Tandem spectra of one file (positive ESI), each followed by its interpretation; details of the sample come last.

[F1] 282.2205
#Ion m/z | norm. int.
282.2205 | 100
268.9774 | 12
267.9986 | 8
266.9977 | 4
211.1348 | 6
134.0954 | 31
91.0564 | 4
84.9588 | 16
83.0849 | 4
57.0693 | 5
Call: The ion is C20H28N+. (p = 0.98). Eluted at 19.9 min.
Possible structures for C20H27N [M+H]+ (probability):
  N-phenyl-4-(2,4,4-trimethylpentan-2-yl)aniline, CC(C)(C)CC(C)(C)c1ccc(Nc2ccccc2)cc1 (0.11)
  DBDPA, CC(C)(C)c1ccc(Nc2ccc(C(C)(C)C)cc2)cc1 (0.04)
  not listed (0.85)
Annotated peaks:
  282.2205 C20H28N+ precursor
  211.1348 C15H17N+•
  134.0954 C9H12N+
  83.0849 C6H11+
  57.0693 C4H9+

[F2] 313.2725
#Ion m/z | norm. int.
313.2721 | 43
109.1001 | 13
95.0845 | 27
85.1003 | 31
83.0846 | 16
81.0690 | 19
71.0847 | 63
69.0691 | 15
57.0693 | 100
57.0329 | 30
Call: Lipid MG 16:0 (C19H38O4, [M+H-H2O]+); chains and positions are not fixed. (p = 0.92). Eluted at 19.9 min.
Annotated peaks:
  313.2721 C19H37O3+ precursor
  109.1001 C8H13+
  95.0845 C7H11+
  85.1003 C6H13+
  83.0846 C6H11+
  81.0690 C6H9+
  71.0847 C5H11+
  69.0691 C5H9+
  57.0693 C4H9+
  57.0329 C3H5O+

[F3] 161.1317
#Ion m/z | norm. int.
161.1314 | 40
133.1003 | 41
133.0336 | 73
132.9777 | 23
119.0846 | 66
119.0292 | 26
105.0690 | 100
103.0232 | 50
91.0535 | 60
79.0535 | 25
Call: The ion is C12H17+. (p = 0.99). Eluted at 19.8 min.
Annotated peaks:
  161.1314 C12H17+ precursor
  133.1003 C10H13+ (loss of C2H4)
  119.0846 C9H11+ (loss of C3H6)
  105.0690 C8H9+ (loss of C4H8)
  91.0535 C7H7+ (loss of C5H10)
  79.0535 C6H7+ (loss of C6H10)

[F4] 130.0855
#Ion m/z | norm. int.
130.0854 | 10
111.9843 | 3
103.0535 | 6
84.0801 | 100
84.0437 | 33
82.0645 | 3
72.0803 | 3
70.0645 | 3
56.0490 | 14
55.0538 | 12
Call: The ion is C6H12NO2+. (p = 1.00). Eluted at 19.9 min.
Annotated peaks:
  130.0854 C6H12NO2+ precursor
  84.0801 C5H10N+ (loss of CH2O2)
  84.0437 C4H6NO+ (loss of C2H6O)
  56.0490 C3H6N+ (loss of C3H6O2)
  55.0538 C4H7+ (loss of C2H5NO2)

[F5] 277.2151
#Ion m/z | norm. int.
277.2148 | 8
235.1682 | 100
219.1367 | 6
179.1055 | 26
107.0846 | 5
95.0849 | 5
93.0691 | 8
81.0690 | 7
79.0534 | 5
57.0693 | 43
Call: The ion is C18H29O2+. (p = 1.00). Eluted at 20.0 min.
Annotated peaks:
  277.2148 C18H29O2+ precursor
  235.1682 C15H23O2+ (loss of C3H6)
  219.1367 C14H19O2+ (loss of C4H10)
  179.1055 C11H15O2+ (loss of C7H14)
  107.0846 C8H11+
  95.0849 C7H11+
  93.0691 C7H9+
  81.0690 C6H9+
  79.0534 C6H7+
  57.0693 C4H9+

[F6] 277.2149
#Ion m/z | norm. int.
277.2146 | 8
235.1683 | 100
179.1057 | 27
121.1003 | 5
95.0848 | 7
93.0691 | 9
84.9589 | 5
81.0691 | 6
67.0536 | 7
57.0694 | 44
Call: The ion is C18H29O2+. (p = 1.00). Eluted at 19.7 min.
Annotated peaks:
  277.2146 C18H29O2+ precursor
  235.1683 C15H23O2+ (loss of C3H6)
  179.1057 C11H15O2+ (loss of C7H14)
  121.1003 C9H13+
  95.0848 C7H11+
  93.0691 C7H9+
  81.0691 C6H9+
  67.0536 C5H7+
  57.0694 C4H9+

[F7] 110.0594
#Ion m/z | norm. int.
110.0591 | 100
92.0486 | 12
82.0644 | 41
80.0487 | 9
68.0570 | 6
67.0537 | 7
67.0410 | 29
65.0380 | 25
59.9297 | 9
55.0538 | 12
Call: The ion is C6H8NO+. (p = 1.00). Eluted at 19.8 min.
Annotated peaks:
  110.0591 C6H8NO+ precursor
  92.0486 C6H6N+ (loss of H2O)
  82.0644 C5H8N+ (loss of CO)
  80.0487 C5H6N+ (loss of CH2O)
  67.0537 C5H7+ (loss of HNCO)
  65.0380 C5H5+ (loss of CH3NO)
  55.0538 C4H7+ (loss of C2HNO)

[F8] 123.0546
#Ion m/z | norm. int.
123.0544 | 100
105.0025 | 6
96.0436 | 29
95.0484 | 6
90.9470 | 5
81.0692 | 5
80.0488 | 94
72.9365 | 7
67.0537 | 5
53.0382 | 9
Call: C6H6N2O, seen as [M+H]+. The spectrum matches Nicotinamide, NC(=O)c1cccnc1 (MSI level 2). The spectrum does not separate it from Isonicotinamide (NC(=O)c1ccncc1). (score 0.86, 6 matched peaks). Eluted at 19.8 min.
Annotated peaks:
  123.0544 C6H7N2O+ precursor
  96.0436 C5H6NO+ (loss of HCN)
  80.0488 C5H6N+ (loss of HNCO)
  53.0382 C4H5+ (loss of C2H2N2O)

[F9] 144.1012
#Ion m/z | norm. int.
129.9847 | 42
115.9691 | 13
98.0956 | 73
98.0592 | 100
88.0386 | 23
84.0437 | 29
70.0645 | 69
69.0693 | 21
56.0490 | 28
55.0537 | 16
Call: The ion is C7H14NO2+. (p = 0.99). Eluted at 19.8 min.
Annotated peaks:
  98.0956 C6H12N+ (loss of CH2O2)
  98.0592 C5H8NO+ (loss of C2H6O)
  88.0386 C3H6NO2+ (loss of C4H8)
  84.0437 C4H6NO+ (loss of C3H8O)
  70.0645 C4H8N+ (loss of C3H6O2)
  69.0693 C5H9+ (loss of C2H5NO2)
  56.0490 C3H6N+ (loss of C4H8O2)
  55.0537 C4H7+ (loss of C3H7NO2)

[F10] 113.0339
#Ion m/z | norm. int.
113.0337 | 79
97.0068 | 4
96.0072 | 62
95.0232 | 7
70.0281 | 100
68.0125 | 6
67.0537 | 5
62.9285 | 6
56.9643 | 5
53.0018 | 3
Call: Ion C4H5N2O2+, likely [M+H]+ of C4H4N2O2; structure open. Class: Diazines. (p = 0.97). Eluted at 19.9 min.
Possible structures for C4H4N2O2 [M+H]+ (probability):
  Uracil, O=c1cc[nH]c(=O)[nH]1 (0.38)
  not listed (0.62)
Annotated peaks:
  113.0337 C4H5N2O2+ precursor
  96.0072 C4H2NO2+ (loss of NH3)
  95.0232 C4H3N2O+ (loss of H2O)
  70.0281 C3H4NO+ (loss of HNCO)
  68.0125 C3H2NO+ (loss of CH3NO)

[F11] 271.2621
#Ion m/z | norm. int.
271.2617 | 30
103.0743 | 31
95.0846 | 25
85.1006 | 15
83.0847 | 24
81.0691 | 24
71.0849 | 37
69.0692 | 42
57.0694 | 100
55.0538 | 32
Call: Ion C17H35O2+, likely [M+H]+ of C17H34O2; structure open. Class: Fatty Acyls. (p = 0.97). Eluted at 19.9 min.
Possible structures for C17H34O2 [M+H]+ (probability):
  Methyl hexadecanoate, CCCCCCCCCCCCCCCC(=O)OC (0.37)
  not listed (0.63)
Annotated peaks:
  271.2617 C17H35O2+ precursor
  103.0743 C5H11O2+
  95.0846 C7H11+
  85.1006 C6H13+
  83.0847 C6H11+
  81.0691 C6H9+
  71.0849 C5H11+
  69.0692 C5H9+
  57.0694 C4H9+
  55.0538 C4H7+

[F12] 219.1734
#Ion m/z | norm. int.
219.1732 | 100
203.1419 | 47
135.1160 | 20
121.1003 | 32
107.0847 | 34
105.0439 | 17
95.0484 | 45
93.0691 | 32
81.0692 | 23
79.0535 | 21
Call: The ion is C15H23O+. (p = 1.00). Eluted at 19.7 min.
Possible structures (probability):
  3,5-Di-tert-butyl-4-hydroxybenzyl alcohol, CC(C)(C)c1cc(CO)cc(C(C)(C)C)c1O as [M+H-H2O]+ (0.19)
  Muurolladie-3-One, CC1=CC2C(CC1=O)C(C)=CCC2C(C)C as [M+H]+ (0.04)
  not listed (0.77)
Annotated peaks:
  219.1732 C15H23O+ precursor
  203.1419 C14H19O+ (loss of CH4)
  135.1160 C10H15+ (loss of C5H8O)
  121.1003 C9H13+ (loss of C6H10O)
  107.0847 C8H11+
  95.0484 C6H7O+
  93.0691 C7H9+
  81.0692 C6H9+
  79.0535 C6H7+

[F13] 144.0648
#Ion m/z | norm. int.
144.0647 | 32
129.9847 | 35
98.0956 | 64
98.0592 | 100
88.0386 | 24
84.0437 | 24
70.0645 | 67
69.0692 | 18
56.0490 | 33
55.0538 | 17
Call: The ion is C6H10NO3+. (p = 0.95). Eluted at 19.8 min.
Annotated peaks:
  144.0647 C6H10NO3+ precursor
  98.0592 C5H8NO+ (loss of CH2O2)
  88.0386 C3H6NO2+ (loss of C3H4O)
  84.0437 C4H6NO+ (loss of C2H4O2)
  70.0645 C4H8N+ (loss of C2H2O3)
  69.0692 C5H9+ (loss of CHNO3)
  56.0490 C3H6N+ (loss of C3H4O3)
  55.0538 C4H7+ (loss of C2H3NO3)

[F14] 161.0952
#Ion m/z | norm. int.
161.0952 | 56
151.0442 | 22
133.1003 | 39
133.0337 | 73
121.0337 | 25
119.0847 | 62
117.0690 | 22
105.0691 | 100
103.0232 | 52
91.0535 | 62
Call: The ion is C11H13O+. (p = 1.00). Eluted at 19.9 min.
Annotated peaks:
  161.0952 C11H13O+ precursor
  133.1003 C10H13+ (loss of CO)
  119.0847 C9H11+ (loss of C2H2O)
  117.0690 C9H9+ (loss of C2H4O)
  105.0691 C8H9+ (loss of C3H4O)
  91.0535 C7H7+ (loss of C4H6O)

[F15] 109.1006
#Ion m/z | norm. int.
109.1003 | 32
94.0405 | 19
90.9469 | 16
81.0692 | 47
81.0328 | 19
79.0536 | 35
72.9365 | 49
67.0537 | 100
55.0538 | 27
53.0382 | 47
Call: The ion is C8H13+. May be an in-source fragment. (p = 0.99). Eluted at 19.8 min.
Annotated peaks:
  109.1003 C8H13+ precursor
  81.0692 C6H9+ (loss of C2H4)
  79.0536 C6H7+ (loss of C2H6)
  67.0537 C5H7+ (loss of C3H6)
  55.0538 C4H7+ (loss of C4H6)
  53.0382 C4H5+ (loss of C4H8)

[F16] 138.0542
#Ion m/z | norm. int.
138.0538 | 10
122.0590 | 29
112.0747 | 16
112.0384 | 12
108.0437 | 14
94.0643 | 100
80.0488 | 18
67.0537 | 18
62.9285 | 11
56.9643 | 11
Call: The ion is C7H8NO2+. (p = 1.00). Eluted at 19.8 min.
Annotated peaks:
  138.0538 C7H8NO2+ precursor
  112.0384 C5H6NO2+ (loss of C2H2)
  108.0437 C6H6NO+ (loss of CH2O)
  94.0643 C6H8N+ (loss of CO2)
  80.0488 C5H6N+ (loss of C2H2O2)
  67.0537 C5H7+ (loss of C2HNO2)

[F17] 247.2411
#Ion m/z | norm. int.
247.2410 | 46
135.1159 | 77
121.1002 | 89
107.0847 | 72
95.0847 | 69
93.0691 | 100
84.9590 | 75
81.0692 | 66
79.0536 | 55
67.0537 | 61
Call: The ion is C18H31+. May be an in-source fragment. (p = 0.92). Eluted at 19.8 min.
Annotated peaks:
  247.2410 C18H31+ precursor
  135.1159 C10H15+
  121.1002 C9H13+
  107.0847 C8H11+
  95.0847 C7H11+
  93.0691 C7H9+
  81.0692 C6H9+
  79.0536 C6H7+
  67.0537 C5H7+

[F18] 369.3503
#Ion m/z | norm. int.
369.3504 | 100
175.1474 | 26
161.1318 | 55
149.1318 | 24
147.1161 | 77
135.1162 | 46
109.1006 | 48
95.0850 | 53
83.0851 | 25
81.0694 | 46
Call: The ion is C27H45+. Class: Steroids and steroid derivatives. (p = 1.00). Eluted at 19.8 min.
Possible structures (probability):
  Cholestan-3-One, CC(C)CCCC(C)C1CCC2C3CCC4CC(=O)CCC4(C)C3CCC12C as [M+H-H2O]+ (0.18)
  5-beta-cholestan-3-beta,6-beta-diol, CC(C)CCCC(C)C1CCC2C3CC(O)C4CC(O)CCC4(C)C3CCC12C as [M+H-2H2O]+ (0.07)
  5beta-cholestane-3alpha,7alpha-diol, CC(C)CCCC(C)C1CCC2C3C(O)CC4CC(O)CCC4(C)C3CCC12C as [M+H-2H2O]+ (0.06)
  5alpha-Hydroxycholesterol, CC(C)CCCC(C)C1CCC2C3CCC4(O)CC(O)CCC4(C)C3CCC12C as [M+H-2H2O]+ (0.06)
  CC(C)CCCC(C)C1CCC2C3CCC4CC(O)CC(O)C4(C)C3CCC12C as [M+H-2H2O]+ (0.05)
  not listed (0.58)
Annotated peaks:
  369.3504 C27H45+ precursor
  175.1474 C13H19+
  161.1318 C12H17+
  149.1318 C11H17+
  147.1161 C11H15+
  135.1162 C10H15+
  109.1006 C8H13+
  95.0850 C7H11+
  83.0851 C6H11+
  81.0694 C6H9+

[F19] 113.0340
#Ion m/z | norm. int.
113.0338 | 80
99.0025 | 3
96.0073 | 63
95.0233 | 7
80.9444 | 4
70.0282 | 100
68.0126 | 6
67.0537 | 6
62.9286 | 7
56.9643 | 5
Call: Ion C4H5N2O2+, likely [M+H]+ of C4H4N2O2; structure open. Class: Diazines. (p = 0.97). Eluted at 19.8 min.
Possible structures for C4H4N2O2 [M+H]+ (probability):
  Uracil, O=c1cc[nH]c(=O)[nH]1 (0.38)
  not listed (0.62)
Annotated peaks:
  113.0338 C4H5N2O2+ precursor
  96.0073 C4H2NO2+ (loss of NH3)
  95.0233 C4H3N2O+ (loss of H2O)
  70.0282 C3H4NO+ (loss of HNCO)
  68.0126 C3H2NO+ (loss of CH3NO)

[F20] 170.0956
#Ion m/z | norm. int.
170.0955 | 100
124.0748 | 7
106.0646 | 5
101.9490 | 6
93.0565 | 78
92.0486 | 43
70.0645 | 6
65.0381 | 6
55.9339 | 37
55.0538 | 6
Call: The ion is C12H12N+. Class: Benzene and substituted derivatives. (p = 1.00). Eluted at 19.8 min.
Annotated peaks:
  170.0955 C12H12N+ precursor
  106.0646 C7H8N+ (loss of C5H4)
  93.0565 C6H7N+•
  92.0486 C6H6N+ (loss of C6H6)
  70.0645 C4H8N+
  65.0381 C5H5+
  55.0538 C4H7+

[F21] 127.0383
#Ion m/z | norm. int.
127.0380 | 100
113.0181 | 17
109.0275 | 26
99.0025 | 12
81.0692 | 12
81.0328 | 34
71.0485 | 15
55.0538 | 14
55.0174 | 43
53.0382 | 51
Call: The ion is C6H7O3+. (p = 0.99). Eluted at 19.9 min.
Annotated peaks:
  127.0380 C6H7O3+ precursor
  109.0275 C6H5O2+ (loss of H2O)
  81.0328 C5H5O+ (loss of CH2O2)
  71.0485 C4H7O+ (loss of C2O2)
  55.0538 C4H7+ (loss of C2O3)
  55.0174 C3H3O+ (loss of C3H4O2)
  53.0382 C4H5+ (loss of C2H2O3)

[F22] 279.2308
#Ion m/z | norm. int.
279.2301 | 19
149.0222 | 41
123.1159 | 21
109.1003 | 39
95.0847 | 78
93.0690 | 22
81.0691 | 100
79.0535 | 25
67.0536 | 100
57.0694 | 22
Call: The ion is C18H31O2+. Class: Fatty Acyls. (p = 1.00). Eluted at 19.9 min.
Annotated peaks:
  279.2301 C18H31O2+ precursor
  123.1159 C9H15+
  109.1003 C8H13+
  95.0847 C7H11+
  93.0690 C7H9+
  81.0691 C6H9+
  79.0535 C6H7+
  67.0536 C5H7+
  57.0694 C4H9+

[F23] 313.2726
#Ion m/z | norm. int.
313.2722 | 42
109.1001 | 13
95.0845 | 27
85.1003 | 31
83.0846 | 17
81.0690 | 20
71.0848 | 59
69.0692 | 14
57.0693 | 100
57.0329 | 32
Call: Lipid MG 16:0 (C19H38O4, [M+H-H2O]+); chains and positions are not fixed. (p = 0.92). Eluted at 19.7 min.
Annotated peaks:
  313.2722 C19H37O3+ precursor
  109.1001 C8H13+
  95.0845 C7H11+
  85.1003 C6H13+
  83.0846 C6H11+
  81.0690 C6H9+
  71.0848 C5H11+
  69.0692 C5H9+
  57.0693 C4H9+
  57.0329 C3H5O+

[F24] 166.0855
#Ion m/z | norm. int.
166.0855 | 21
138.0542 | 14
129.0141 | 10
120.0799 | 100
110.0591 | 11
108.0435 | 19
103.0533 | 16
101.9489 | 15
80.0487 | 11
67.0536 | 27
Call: Ion C9H12NO2+, likely [M+H]+ of C9H11NO2; structure open. (p = 0.85). Eluted at 19.8 min.
Possible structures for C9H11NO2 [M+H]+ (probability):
  Phenylalanine, NC(Cc1ccccc1)C(=O)O (0.20)
  2-(4-aminophenyl)propanoic acid, CC(C(=O)O)c1ccc(N)cc1 (0.03)
  not listed (0.77)
Annotated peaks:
  166.0855 C9H12NO2+ precursor
  138.0542 C7H8NO2+ (loss of C2H4)
  120.0799 C8H10N+ (loss of CH2O2)
  110.0591 C6H8NO+ (loss of C3H4O)
  108.0435 C6H6NO+ (loss of C3H6O)
  103.0533 C8H7+ (loss of CH5NO2)
  80.0487 C5H6N+ (loss of C4H6O2)
  67.0536 C5H7+ (loss of C4H5NO2)

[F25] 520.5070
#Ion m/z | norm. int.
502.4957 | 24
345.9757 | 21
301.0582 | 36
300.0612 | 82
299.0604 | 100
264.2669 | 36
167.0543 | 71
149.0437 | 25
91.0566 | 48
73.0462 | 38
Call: [M+H-H2O]+ of Cer 18:1;O2/16:0, C34H67NO3 (rule-based lipid annotation). Eluted at 19.9 min.
Annotated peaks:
  502.4957 C34H64NO+ (loss of H2O)
  264.2669 C18H34N+

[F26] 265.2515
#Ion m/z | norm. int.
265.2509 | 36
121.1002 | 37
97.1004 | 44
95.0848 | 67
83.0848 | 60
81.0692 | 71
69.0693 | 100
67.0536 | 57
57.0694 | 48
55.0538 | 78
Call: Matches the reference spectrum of FA 18:1: C18H34O2, ion [M+H-H2O]+. Belongs to fatty acid. Eluted at 19.8 min.
Annotated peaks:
  265.2509 C18H33O+ precursor
  121.1002 C9H13+
  97.1004 C7H13+
  95.0848 C7H11+
  83.0848 C6H11+
  81.0692 C6H9+
  69.0693 C5H9+
  67.0536 C5H7+
  57.0694 C4H9+
  55.0538 C4H7+

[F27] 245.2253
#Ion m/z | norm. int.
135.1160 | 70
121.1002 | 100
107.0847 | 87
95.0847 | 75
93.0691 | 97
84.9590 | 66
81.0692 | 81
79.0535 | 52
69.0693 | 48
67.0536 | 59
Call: The ion is C18H29+. (p = 0.96). Eluted at 20.0 min.
Annotated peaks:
  135.1160 C10H15+
  121.1002 C9H13+
  107.0847 C8H11+
  95.0847 C7H11+
  93.0691 C7H9+
  81.0692 C6H9+
  79.0535 C6H7+
  69.0693 C5H9+
  67.0536 C5H7+

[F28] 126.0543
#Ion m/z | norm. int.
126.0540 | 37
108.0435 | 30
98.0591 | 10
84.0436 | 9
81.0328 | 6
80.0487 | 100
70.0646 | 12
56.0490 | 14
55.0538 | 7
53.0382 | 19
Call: Ion C6H8NO2+, likely [M+H]+ of C6H7NO2; structure open. (p = 0.77). Eluted at 19.9 min.
Possible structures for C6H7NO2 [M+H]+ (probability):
  4-Aminocatechol, Nc1ccc(O)c(O)c1 (0.08)
  4-iminocyclohexa-1,5-diene-1,3-diol, N=C1C=CC(O)=CC1O (0.04)
  3-aminobenzene-1,2-diol, Nc1cccc(O)c1O (0.03)
  not listed (0.85)
Annotated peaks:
  126.0540 C6H8NO2+ precursor
  108.0435 C6H6NO+ (loss of H2O)
  98.0591 C5H8NO+ (loss of CO)
  84.0436 C4H6NO+ (loss of C2H2O)
  81.0328 C5H5O+ (loss of CH3NO)
  80.0487 C5H6N+ (loss of CH2O2)
  70.0646 C4H8N+ (loss of C2O2)
  56.0490 C3H6N+ (loss of C3H2O2)
  55.0538 C4H7+ (loss of C2HNO2)
  53.0382 C4H5+ (loss of C2H3NO2)

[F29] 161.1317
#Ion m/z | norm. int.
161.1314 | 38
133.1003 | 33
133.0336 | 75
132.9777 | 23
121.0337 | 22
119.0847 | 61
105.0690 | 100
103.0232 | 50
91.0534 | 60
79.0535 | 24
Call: The ion is C12H17+. (p = 0.99). Eluted at 20.0 min.
Annotated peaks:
  161.1314 C12H17+ precursor
  133.1003 C10H13+ (loss of C2H4)
  119.0847 C9H11+ (loss of C3H6)
  105.0690 C8H9+ (loss of C4H8)
  91.0534 C7H7+ (loss of C5H10)
  79.0535 C6H7+ (loss of C6H10)

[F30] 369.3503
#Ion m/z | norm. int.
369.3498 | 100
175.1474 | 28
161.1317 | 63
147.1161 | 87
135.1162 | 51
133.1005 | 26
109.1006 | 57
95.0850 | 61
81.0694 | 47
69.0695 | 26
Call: The ion is C27H45+. Class: Steroids and steroid derivatives. (p = 1.00). Eluted at 20.0 min.
Annotated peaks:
  369.3498 C27H45+ precursor
  175.1474 C13H19+
  161.1317 C12H17+
  147.1161 C11H15+
  135.1162 C10H15+
  133.1005 C10H13+
  109.1006 C8H13+
  95.0850 C7H11+
  81.0694 C6H9+
  69.0695 C5H9+

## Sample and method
Organism: Homo sapiens
MS platform: Orbitrap Fusion Lumos
Study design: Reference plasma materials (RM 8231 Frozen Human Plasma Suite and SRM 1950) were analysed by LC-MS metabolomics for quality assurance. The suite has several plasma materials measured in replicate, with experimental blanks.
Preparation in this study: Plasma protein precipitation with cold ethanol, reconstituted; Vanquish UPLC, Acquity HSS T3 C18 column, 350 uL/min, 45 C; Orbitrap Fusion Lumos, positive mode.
Run details: group: suite 2 material B; method: C18 HSS T3, positive mode; extract: cold ethanol protein precipitation; material: plasma (NIST RM 8231 suite)
Data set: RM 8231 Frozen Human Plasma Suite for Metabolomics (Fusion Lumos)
